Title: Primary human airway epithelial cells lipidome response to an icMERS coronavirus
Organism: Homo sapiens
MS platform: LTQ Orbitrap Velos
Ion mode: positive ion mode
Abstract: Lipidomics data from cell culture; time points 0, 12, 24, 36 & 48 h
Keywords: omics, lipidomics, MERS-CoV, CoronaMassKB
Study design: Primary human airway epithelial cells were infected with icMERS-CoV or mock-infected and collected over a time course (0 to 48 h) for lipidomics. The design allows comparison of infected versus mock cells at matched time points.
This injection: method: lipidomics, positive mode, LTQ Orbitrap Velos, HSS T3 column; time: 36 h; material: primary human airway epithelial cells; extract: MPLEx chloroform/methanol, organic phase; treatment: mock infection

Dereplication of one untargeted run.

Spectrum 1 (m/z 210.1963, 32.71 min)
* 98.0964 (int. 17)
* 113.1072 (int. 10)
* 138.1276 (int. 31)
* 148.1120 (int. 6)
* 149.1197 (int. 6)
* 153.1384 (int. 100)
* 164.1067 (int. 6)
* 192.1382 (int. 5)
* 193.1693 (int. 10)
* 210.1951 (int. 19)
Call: C12H24N3+; most likely C12H23N3 as [M+H]+. No structure assigned.
Peak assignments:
  98.0964 C6H12N+
  113.1072 C6H13N2+ loss of C6H11N
  138.1276 C9H16N+ loss of C3H8N2
  153.1384 C9H17N2+ loss of C3H7N
  193.1693 C12H21N2+ loss of NH3
  210.1951 C12H24N3+ precursor

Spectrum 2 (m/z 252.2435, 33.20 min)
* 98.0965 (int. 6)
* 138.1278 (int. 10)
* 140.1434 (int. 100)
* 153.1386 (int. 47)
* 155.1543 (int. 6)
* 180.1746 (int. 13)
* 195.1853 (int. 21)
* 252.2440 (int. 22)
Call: C15H30N3+; most likely C15H29N3 as [M+H]+. No structure assigned.
Peak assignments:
  98.0965 C6H12N+
  138.1278 C9H16N+
  140.1434 C9H18N+
  153.1386 C9H17N2+ loss of C6H13N
  155.1543 C9H19N2+ loss of C6H11N
  180.1746 C12H22N+ loss of C3H8N2
  195.1853 C12H23N2+ loss of C3H7N
  252.2440 C15H30N3+ precursor

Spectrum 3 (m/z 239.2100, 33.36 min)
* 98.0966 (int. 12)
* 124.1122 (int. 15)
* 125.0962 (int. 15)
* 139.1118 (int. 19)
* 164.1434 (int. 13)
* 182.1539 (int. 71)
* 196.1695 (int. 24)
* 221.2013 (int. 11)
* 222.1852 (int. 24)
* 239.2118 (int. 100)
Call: The ion is C14H27N2O+.
Peak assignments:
  98.0966 C6H12N+
  124.1122 C8H14N+
  125.0962 C8H13O+
  139.1118 C9H15O+
  164.1434 C11H18N+ loss of C3H9NO
  182.1539 C11H20NO+ loss of C3H7N
  196.1695 C12H22NO+ loss of C2H5N
  221.2013 C14H25N2+ loss of H2O
  222.1852 C14H24NO+ loss of NH3
  239.2118 C14H27N2O+ precursor

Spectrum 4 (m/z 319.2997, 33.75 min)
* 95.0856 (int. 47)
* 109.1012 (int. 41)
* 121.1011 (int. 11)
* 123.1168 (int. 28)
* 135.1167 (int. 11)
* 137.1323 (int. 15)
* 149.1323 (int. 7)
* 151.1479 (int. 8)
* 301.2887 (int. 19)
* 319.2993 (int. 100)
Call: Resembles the [M+H-H2O]+ spectrum of FA 18:2 (m/z 263.2369); the precursor differs by +C4H8. That gives C22H39O+. Most simply C4H8 more (longer chain), position undetermined.
Peak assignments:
  95.0856 C7H11+
  109.1012 C8H13+
  121.1011 C9H13+
  123.1168 C9H15+
  135.1167 C10H15+
  137.1323 C10H17+
  149.1323 C11H17+
  151.1479 C11H19+
  301.2887 C22H37+ loss of H2O
  319.2993 C22H39O+ precursor

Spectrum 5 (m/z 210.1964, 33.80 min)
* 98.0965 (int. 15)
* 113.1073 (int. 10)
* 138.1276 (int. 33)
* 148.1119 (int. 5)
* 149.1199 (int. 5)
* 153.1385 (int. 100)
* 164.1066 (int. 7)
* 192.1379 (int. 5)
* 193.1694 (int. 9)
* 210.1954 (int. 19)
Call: C12H24N3+; most likely C12H23N3 as [M+H]+. No structure assigned.
Peak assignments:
  98.0965 C6H12N+
  113.1073 C6H13N2+ loss of C6H11N
  138.1276 C9H16N+ loss of C3H8N2
  153.1385 C9H17N2+ loss of C3H7N
  193.1694 C12H21N2+ loss of NH3
  210.1954 C12H24N3+ precursor

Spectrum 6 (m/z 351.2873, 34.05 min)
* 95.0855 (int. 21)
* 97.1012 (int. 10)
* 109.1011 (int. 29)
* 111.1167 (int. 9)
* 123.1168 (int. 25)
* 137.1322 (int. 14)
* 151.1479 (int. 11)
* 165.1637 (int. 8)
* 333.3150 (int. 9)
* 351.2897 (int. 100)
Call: The ion is best explained as C22H39O3+.
Peak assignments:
  95.0855 C7H11+
  97.1012 C7H13+
  109.1011 C8H13+
  111.1167 C8H15+
  123.1168 C9H15+
  137.1322 C10H17+
  151.1479 C11H19+
  165.1637 C12H21+
  351.2897 C22H39O3+ precursor

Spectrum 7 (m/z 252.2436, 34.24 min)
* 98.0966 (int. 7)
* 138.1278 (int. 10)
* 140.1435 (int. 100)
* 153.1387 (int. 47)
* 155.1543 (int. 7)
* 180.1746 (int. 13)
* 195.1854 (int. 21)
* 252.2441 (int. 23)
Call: C15H30N3+; most likely C15H29N3 as [M+H]+. No structure assigned.
Peak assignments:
  98.0966 C6H12N+
  138.1278 C9H16N+
  140.1435 C9H18N+
  153.1387 C9H17N2+ loss of C6H13N
  155.1543 C9H19N2+ loss of C6H11N
  180.1746 C12H22N+ loss of C3H8N2
  195.1854 C12H23N2+ loss of C3H7N
  252.2441 C15H30N3+ precursor

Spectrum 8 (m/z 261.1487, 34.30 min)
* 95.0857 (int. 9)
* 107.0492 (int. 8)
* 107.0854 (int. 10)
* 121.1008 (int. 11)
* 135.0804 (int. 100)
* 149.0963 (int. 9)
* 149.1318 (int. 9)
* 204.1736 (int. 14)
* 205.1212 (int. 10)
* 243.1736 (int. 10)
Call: The ion is C16H21O3+.
Peak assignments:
  95.0857 C7H11+
  107.0492 C7H7O+
  107.0854 C8H11+
  121.1008 C9H13+
  135.0804 C9H11O+
  149.0963 C10H13O+
  149.1318 C11H17+
  205.1212 C13H17O2+ loss of C3H4O

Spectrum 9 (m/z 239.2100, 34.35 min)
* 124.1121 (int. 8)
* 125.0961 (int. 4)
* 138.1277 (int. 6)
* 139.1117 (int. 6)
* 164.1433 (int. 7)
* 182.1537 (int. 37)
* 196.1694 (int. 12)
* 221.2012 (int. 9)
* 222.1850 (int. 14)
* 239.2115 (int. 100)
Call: The ion is C14H27N2O+.
Peak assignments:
  124.1121 C8H14N+
  125.0961 C8H13O+
  138.1277 C9H16N+
  139.1117 C9H15O+
  164.1433 C11H18N+ loss of C3H9NO
  182.1537 C11H20NO+ loss of C3H7N
  196.1694 C12H22NO+ loss of C2H5N
  221.2012 C14H25N2+ loss of H2O
  222.1850 C14H24NO+ loss of NH3
  239.2115 C14H27N2O+ precursor

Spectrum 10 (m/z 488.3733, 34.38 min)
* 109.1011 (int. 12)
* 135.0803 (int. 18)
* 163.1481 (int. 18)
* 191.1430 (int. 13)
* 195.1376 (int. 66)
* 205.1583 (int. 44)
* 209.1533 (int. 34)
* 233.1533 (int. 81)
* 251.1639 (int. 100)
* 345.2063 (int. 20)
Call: C30H50NO4+; most likely C30H46O4 as [M+NH4]+. No structure assigned.
Peak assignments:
  109.1011 C8H13+
  135.0803 C9H11O+
  163.1481 C12H19+
  191.1430 C13H19O+
  195.1376 C12H19O2+
  205.1583 C14H21O+
  209.1533 C13H21O2+
  233.1533 C15H21O2+
  251.1639 C15H23O3+
  345.2063 C21H29O4+

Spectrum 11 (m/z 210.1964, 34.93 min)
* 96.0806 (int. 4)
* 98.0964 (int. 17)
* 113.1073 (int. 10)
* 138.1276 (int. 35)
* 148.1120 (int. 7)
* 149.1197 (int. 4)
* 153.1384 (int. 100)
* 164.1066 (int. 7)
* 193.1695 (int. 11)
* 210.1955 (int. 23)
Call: C12H24N3+; most likely C12H23N3 as [M+H]+. No structure assigned.
Peak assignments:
  96.0806 C6H10N+
  98.0964 C6H12N+
  113.1073 C6H13N2+ loss of C6H11N
  138.1276 C9H16N+ loss of C3H8N2
  153.1384 C9H17N2+ loss of C3H7N
  193.1695 C12H21N2+ loss of NH3
  210.1955 C12H24N3+ precursor

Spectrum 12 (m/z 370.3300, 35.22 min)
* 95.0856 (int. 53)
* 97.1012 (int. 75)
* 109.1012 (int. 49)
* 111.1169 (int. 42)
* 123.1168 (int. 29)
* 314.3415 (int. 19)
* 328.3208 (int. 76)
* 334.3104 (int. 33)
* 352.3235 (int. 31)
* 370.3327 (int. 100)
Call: C22H44NO3+; most likely C22H43NO3 as [M+H]+. No structure assigned.
Peak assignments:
  95.0856 C7H11+
  97.1012 C7H13+
  109.1012 C8H13+
  111.1169 C8H15+
  123.1168 C9H15+
  314.3415 C20H44NO+ loss of C2O2
  328.3208 C20H42NO2+ loss of C2H2O
  334.3104 C22H40NO+ loss of 2 H2O
  352.3235 C22H42NO2+ loss of H2O
  370.3327 C22H44NO3+ precursor

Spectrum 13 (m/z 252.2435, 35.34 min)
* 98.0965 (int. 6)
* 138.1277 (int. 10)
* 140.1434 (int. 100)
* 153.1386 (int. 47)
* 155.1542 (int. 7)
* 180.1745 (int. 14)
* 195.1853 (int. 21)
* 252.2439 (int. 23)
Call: C15H30N3+; most likely C15H29N3 as [M+H]+. No structure assigned.
Peak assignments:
  98.0965 C6H12N+
  138.1277 C9H16N+
  140.1434 C9H18N+
  153.1386 C9H17N2+ loss of C6H13N
  155.1542 C9H19N2+ loss of C6H11N
  180.1745 C12H22N+ loss of C3H8N2
  195.1853 C12H23N2+ loss of C3H7N
  252.2439 C15H30N3+ precursor

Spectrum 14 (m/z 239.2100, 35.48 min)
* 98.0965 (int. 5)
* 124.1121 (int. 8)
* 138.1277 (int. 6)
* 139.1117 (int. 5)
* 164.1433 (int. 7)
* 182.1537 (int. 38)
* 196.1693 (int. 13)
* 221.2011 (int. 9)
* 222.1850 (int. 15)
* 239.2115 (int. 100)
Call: The ion is C14H27N2O+.
Peak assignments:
  98.0965 C6H12N+
  124.1121 C8H14N+
  138.1277 C9H16N+
  139.1117 C9H15O+
  164.1433 C11H18N+ loss of C3H9NO
  182.1537 C11H20NO+ loss of C3H7N
  196.1693 C12H22NO+ loss of C2H5N
  221.2011 C14H25N2+ loss of H2O
  222.1850 C14H24NO+ loss of NH3
  239.2115 C14H27N2O+ precursor

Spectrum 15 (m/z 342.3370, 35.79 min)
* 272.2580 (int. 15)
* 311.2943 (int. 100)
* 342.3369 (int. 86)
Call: C21H44NO2+; most likely C21H43NO2 as [M+H]+. No structure assigned. Likely class: Fatty Acyls.
Peak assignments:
  272.2580 C16H34NO2+ loss of C5H10
  311.2943 C20H39O2+ loss of CH5N
  342.3369 C21H44NO2+ precursor

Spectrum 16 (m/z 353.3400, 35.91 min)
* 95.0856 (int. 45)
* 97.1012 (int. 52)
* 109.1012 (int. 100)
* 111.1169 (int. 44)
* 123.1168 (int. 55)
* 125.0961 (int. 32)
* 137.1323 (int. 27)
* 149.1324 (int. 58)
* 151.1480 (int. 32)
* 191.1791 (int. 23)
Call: C23H45O2+; most likely C23H44O2 as [M+H]+. No structure assigned.
Peak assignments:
  95.0856 C7H11+
  97.1012 C7H13+
  109.1012 C8H13+
  111.1169 C8H15+
  123.1168 C9H15+
  125.0961 C8H13O+
  137.1323 C10H17+
  149.1324 C11H17+
  151.1480 C11H19+
  191.1791 C14H23+

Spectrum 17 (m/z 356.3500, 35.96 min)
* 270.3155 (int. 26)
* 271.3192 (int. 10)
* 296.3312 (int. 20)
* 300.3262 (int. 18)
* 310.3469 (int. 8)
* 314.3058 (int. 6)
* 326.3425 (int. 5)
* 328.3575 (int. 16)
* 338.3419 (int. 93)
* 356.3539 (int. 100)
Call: C22H46NO2+; most likely C22H45NO2 as [M+H]+. No structure assigned.
Peak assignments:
  270.3155 C18H40N+ loss of C4H6O2
  296.3312 C20H42N+ loss of C2H4O2
  300.3262 C19H42NO+ loss of C3H4O
  310.3469 C21H44N+ loss of CH2O2
  314.3058 C19H40NO2+ loss of C3H6
  326.3425 C21H44NO+ loss of CH2O
  328.3575 C21H46NO+ loss of CO
  338.3419 C22H44NO+ loss of H2O
  356.3539 C22H46NO2+ precursor

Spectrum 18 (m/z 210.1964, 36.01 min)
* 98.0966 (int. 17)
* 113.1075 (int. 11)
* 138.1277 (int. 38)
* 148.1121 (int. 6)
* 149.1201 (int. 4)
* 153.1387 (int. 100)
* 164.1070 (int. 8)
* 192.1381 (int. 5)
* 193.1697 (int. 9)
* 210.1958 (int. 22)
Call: C12H24N3+; most likely C12H23N3 as [M+H]+. No structure assigned.
Peak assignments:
  98.0966 C6H12N+
  113.1075 C6H13N2+ loss of C6H11N
  138.1277 C9H16N+ loss of C3H8N2
  153.1387 C9H17N2+ loss of C3H7N
  193.1697 C12H21N2+ loss of NH3
  210.1958 C12H24N3+ precursor

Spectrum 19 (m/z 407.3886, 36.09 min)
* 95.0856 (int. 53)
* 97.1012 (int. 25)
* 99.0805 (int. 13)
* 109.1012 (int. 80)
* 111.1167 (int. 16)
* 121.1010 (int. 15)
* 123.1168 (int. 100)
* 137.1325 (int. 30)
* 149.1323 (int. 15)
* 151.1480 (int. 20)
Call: C27H51O2+; most likely C27H50O2 as [M+H]+. No structure assigned.
Peak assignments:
  95.0856 C7H11+
  97.1012 C7H13+
  99.0805 C6H11O+
  109.1012 C8H13+
  111.1167 C8H15+
  121.1010 C9H13+
  123.1168 C9H15+
  137.1325 C10H17+
  149.1323 C11H17+
  151.1480 C11H19+

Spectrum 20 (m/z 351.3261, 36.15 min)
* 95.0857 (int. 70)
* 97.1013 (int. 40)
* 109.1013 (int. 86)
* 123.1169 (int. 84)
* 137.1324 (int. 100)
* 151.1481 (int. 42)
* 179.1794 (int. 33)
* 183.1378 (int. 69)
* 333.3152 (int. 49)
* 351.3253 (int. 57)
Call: The ion is C23H43O2+.
Peak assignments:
  95.0857 C7H11+
  97.1013 C7H13+
  109.1013 C8H13+
  123.1169 C9H15+
  137.1324 C10H17+
  151.1481 C11H19+
  179.1794 C13H23+
  183.1378 C11H19O2+
  333.3152 C23H41O+ loss of H2O
  351.3253 C23H43O2+ precursor

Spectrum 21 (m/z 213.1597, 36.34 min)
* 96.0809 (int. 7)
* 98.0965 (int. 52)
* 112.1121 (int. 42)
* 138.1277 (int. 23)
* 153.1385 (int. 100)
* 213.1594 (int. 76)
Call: C11H21N2O2+; most likely C11H20N2O2 as [M+H]+. No structure assigned.
Peak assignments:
  96.0809 C6H10N+
  98.0965 C6H12N+
  112.1121 C7H14N+
  138.1277 C9H16N+ loss of C2H5NO2
  153.1385 C9H17N2+ loss of C2H4O2
  213.1594 C11H21N2O2+ precursor

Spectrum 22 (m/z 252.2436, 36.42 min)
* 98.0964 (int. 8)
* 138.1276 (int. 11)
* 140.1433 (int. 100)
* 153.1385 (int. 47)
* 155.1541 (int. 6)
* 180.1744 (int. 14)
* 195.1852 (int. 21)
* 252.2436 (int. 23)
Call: C15H30N3+; most likely C15H29N3 as [M+H]+. No structure assigned.
Peak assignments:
  98.0964 C6H12N+
  138.1276 C9H16N+
  140.1433 C9H18N+
  153.1385 C9H17N2+ loss of C6H13N
  155.1541 C9H19N2+ loss of C6H11N
  180.1744 C12H22N+ loss of C3H8N2
  195.1852 C12H23N2+ loss of C3H7N
  252.2436 C15H30N3+ precursor

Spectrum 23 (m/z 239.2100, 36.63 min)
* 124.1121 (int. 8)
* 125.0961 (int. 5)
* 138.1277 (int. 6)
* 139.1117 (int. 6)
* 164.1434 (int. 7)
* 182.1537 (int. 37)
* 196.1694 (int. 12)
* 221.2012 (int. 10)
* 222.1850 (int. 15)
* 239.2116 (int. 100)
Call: The ion is C14H27N2O+.
Peak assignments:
  124.1121 C8H14N+
  125.0961 C8H13O+
  138.1277 C9H16N+
  139.1117 C9H15O+
  164.1434 C11H18N+ loss of C3H9NO
  182.1537 C11H20NO+ loss of C3H7N
  196.1694 C12H22NO+ loss of C2H5N
  221.2012 C14H25N2+ loss of H2O
  222.1850 C14H24NO+ loss of NH3
  239.2116 C14H27N2O+ precursor

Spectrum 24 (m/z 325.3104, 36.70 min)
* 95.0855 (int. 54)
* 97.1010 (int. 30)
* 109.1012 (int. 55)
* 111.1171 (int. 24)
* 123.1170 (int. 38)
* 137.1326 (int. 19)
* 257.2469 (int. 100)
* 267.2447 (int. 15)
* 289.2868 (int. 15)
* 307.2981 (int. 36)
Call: C21H41O2+; most likely C21H40O2 as [M+H]+. No structure assigned.
Peak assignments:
  95.0855 C7H11+
  97.1010 C7H13+
  109.1012 C8H13+
  111.1171 C8H15+
  123.1170 C9H15+
  137.1326 C10H17+
  257.2469 C16H33O2+ loss of C5H8
  289.2868 C21H37+ loss of 2 H2O
  307.2981 C21H39O+ loss of H2O

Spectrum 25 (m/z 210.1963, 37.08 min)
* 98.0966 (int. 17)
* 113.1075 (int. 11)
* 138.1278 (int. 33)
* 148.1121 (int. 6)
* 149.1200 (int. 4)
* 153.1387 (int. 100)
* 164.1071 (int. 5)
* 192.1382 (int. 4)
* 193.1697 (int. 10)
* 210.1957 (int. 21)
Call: C12H24N3+; most likely C12H23N3 as [M+H]+. No structure assigned.
Peak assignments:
  98.0966 C6H12N+
  113.1075 C6H13N2+ loss of C6H11N
  138.1278 C9H16N+ loss of C3H8N2
  153.1387 C9H17N2+ loss of C3H7N
  193.1697 C12H21N2+ loss of NH3
  210.1957 C12H24N3+ precursor

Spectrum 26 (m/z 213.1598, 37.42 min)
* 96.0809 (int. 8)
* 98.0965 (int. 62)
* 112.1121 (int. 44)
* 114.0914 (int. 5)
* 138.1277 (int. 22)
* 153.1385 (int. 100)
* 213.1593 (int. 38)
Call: C11H21N2O2+; most likely C11H20N2O2 as [M+H]+. No structure assigned.
Peak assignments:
  96.0809 C6H10N+
  98.0965 C6H12N+
  112.1121 C7H14N+
  114.0914 C6H12NO+ loss of C5H9NO
  138.1277 C9H16N+ loss of C2H5NO2
  153.1385 C9H17N2+ loss of C2H4O2
  213.1593 C11H21N2O2+ precursor

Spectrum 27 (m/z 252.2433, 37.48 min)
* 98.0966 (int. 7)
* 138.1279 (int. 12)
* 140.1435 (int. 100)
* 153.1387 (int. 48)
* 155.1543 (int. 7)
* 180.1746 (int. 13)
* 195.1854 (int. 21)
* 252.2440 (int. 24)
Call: C15H30N3+; most likely C15H29N3 as [M+H]+. No structure assigned.
Peak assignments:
  98.0966 C6H12N+
  138.1279 C9H16N+
  140.1435 C9H18N+
  153.1387 C9H17N2+ loss of C6H13N
  155.1543 C9H19N2+ loss of C6H11N
  180.1746 C12H22N+ loss of C3H8N2
  195.1854 C12H23N2+ loss of C3H7N
  252.2440 C15H30N3+ precursor

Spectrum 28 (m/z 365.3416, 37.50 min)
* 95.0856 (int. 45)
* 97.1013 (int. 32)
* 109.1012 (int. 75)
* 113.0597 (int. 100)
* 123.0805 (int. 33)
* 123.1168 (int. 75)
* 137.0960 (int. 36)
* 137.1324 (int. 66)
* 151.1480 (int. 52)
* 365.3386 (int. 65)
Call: The ion is C24H45O2+.
Peak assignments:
  95.0856 C7H11+
  97.1013 C7H13+
  109.1012 C8H13+
  113.0597 C6H9O2+
  123.0805 C8H11O+
  123.1168 C9H15+
  137.0960 C9H13O+
  137.1324 C10H17+
  151.1480 C11H19+
  365.3386 C24H45O2+ precursor

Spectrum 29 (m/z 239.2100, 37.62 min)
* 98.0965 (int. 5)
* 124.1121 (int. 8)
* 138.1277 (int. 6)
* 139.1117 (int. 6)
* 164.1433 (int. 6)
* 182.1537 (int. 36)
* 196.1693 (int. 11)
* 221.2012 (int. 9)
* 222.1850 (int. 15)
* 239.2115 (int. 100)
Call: The ion is C14H27N2O+.
Peak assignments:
  98.0965 C6H12N+
  124.1121 C8H14N+
  138.1277 C9H16N+
  139.1117 C9H15O+
  164.1433 C11H18N+ loss of C3H9NO
  182.1537 C11H20NO+ loss of C3H7N
  196.1693 C12H22NO+ loss of C2H5N
  221.2012 C14H25N2+ loss of H2O
  222.1850 C14H24NO+ loss of NH3
  239.2115 C14H27N2O+ precursor

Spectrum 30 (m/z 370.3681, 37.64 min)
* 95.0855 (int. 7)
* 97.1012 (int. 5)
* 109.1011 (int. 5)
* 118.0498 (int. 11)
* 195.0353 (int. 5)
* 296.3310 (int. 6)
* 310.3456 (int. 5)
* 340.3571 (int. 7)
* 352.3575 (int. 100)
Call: Tentative composition C23H48NO2+. This ion alone may not settle the call.
Peak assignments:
  95.0855 C7H11+
  97.1012 C7H13+
  109.1011 C8H13+
  296.3310 C20H42N+ loss of C3H6O2
  310.3456 C21H44N+ loss of C2H4O2
  340.3571 C22H46NO+ loss of CH2O
  352.3575 C23H46NO+ loss of H2O

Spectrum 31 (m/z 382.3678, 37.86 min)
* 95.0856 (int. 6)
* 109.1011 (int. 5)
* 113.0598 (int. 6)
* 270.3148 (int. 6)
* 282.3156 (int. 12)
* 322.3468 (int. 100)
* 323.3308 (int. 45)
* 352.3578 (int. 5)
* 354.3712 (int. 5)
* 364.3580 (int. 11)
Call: C24H48NO2+; most likely C24H47NO2 as [M+H]+. No structure assigned.
Peak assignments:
  95.0856 C7H11+
  109.1011 C8H13+
  113.0598 C6H9O2+
  270.3148 C18H40N+
  282.3156 C19H40N+
  322.3468 C22H44N+ loss of C2H4O2
  323.3308 C22H43O+ loss of C2H5NO
  352.3578 C23H46NO+ loss of CH2O
  354.3712 C23H48NO+ loss of CO
  364.3580 C24H46NO+ loss of H2O

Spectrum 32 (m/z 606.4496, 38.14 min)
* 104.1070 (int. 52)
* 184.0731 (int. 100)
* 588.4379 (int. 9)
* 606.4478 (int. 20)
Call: LPC 24:1, C32H64NO7P, [M+H]+; lysophosphatidylcholine by its class-specific fragments.
Peak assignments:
  104.1070 C5H14NO+
  184.0731 C5H15NO4P+
  588.4379 C32H63NO6P+ loss of H2O
  606.4478 C32H65NO7P+ precursor

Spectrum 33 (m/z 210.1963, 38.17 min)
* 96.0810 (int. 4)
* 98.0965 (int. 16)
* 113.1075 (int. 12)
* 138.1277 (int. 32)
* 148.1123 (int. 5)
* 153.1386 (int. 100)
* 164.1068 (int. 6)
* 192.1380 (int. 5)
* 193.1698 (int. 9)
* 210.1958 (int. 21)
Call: C12H24N3+; most likely C12H23N3 as [M+H]+. No structure assigned.
Peak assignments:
  96.0810 C6H10N+
  98.0965 C6H12N+
  113.1075 C6H13N2+ loss of C6H11N
  138.1277 C9H16N+ loss of C3H8N2
  153.1386 C9H17N2+ loss of C3H7N
  193.1698 C12H21N2+ loss of NH3
  210.1958 C12H24N3+ precursor

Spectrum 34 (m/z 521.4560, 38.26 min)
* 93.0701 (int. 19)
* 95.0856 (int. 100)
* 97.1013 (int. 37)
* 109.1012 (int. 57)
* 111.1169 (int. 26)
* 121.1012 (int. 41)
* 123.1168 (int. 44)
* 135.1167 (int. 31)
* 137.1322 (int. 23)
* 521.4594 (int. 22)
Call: C33H61O4+; most likely C33H62O5 as [M+H-H2O]+. No structure assigned. Likely class: Glycerolipids.
Peak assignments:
  93.0701 C7H9+
  95.0856 C7H11+
  97.1013 C7H13+
  109.1012 C8H13+
  111.1169 C8H15+
  121.1012 C9H13+
  123.1168 C9H15+
  135.1167 C10H15+
  137.1322 C10H17+
  521.4594 C33H61O4+ precursor

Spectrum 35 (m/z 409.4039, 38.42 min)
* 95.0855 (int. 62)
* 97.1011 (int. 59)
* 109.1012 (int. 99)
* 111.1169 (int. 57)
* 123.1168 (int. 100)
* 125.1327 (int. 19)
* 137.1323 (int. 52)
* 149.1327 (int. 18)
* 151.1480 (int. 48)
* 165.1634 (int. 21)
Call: C27H53O2+; most likely C27H52O2 as [M+H]+. No structure assigned.
Peak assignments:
  95.0855 C7H11+
  97.1011 C7H13+
  109.1012 C8H13+
  111.1169 C8H15+
  123.1168 C9H15+
  125.1327 C9H17+
  137.1323 C10H17+
  149.1327 C11H17+
  151.1480 C11H19+
  165.1634 C12H21+

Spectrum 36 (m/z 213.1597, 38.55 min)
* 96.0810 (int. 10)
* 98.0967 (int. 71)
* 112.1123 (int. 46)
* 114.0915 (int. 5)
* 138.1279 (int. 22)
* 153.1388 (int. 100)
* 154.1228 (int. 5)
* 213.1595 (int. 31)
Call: C11H21N2O2+; most likely C11H20N2O2 as [M+H]+. No structure assigned.
Peak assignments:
  96.0810 C6H10N+
  98.0967 C6H12N+
  112.1123 C7H14N+
  114.0915 C6H12NO+ loss of C5H9NO
  138.1279 C9H16N+ loss of C2H5NO2
  153.1388 C9H17N2+ loss of C2H4O2
  154.1228 C9H16NO+ loss of C2H5NO
  213.1595 C11H21N2O2+ precursor

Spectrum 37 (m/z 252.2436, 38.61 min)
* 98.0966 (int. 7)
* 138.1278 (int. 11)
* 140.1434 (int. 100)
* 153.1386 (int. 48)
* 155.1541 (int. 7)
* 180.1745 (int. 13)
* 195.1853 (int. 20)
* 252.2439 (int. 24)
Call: C15H30N3+; most likely C15H29N3 as [M+H]+. No structure assigned.
Peak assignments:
  98.0966 C6H12N+
  138.1278 C9H16N+
  140.1434 C9H18N+
  153.1386 C9H17N2+ loss of C6H13N
  155.1541 C9H19N2+ loss of C6H11N
  180.1745 C12H22N+ loss of C3H8N2
  195.1853 C12H23N2+ loss of C3H7N
  252.2439 C15H30N3+ precursor

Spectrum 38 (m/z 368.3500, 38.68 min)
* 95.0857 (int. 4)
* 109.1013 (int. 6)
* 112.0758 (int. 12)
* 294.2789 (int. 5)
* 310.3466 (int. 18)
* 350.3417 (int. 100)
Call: C23H46NO2+; most likely C23H45NO2 as [M+H]+. No structure assigned.
Peak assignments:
  95.0857 C7H11+
  109.1013 C8H13+
  112.0758 C6H10NO+
  294.2789 C19H36NO+ loss of C4H10O
  310.3466 C21H44N+ loss of C2H2O2
  350.3417 C23H44NO+ loss of H2O
Structure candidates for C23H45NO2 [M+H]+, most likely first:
  CCCCCCCCCCCCCCCCCCNC(=O)CCC(C)=O (in silico), p=10%
  N-(3-hydroxypropyl)-3,7,11,15-tetramethylhexadec-2-enamide, CC(=CC(=O)NCCCO)CCCC(C)CCCC(C)CCCC(C)C, p=4%
  other, p=86%
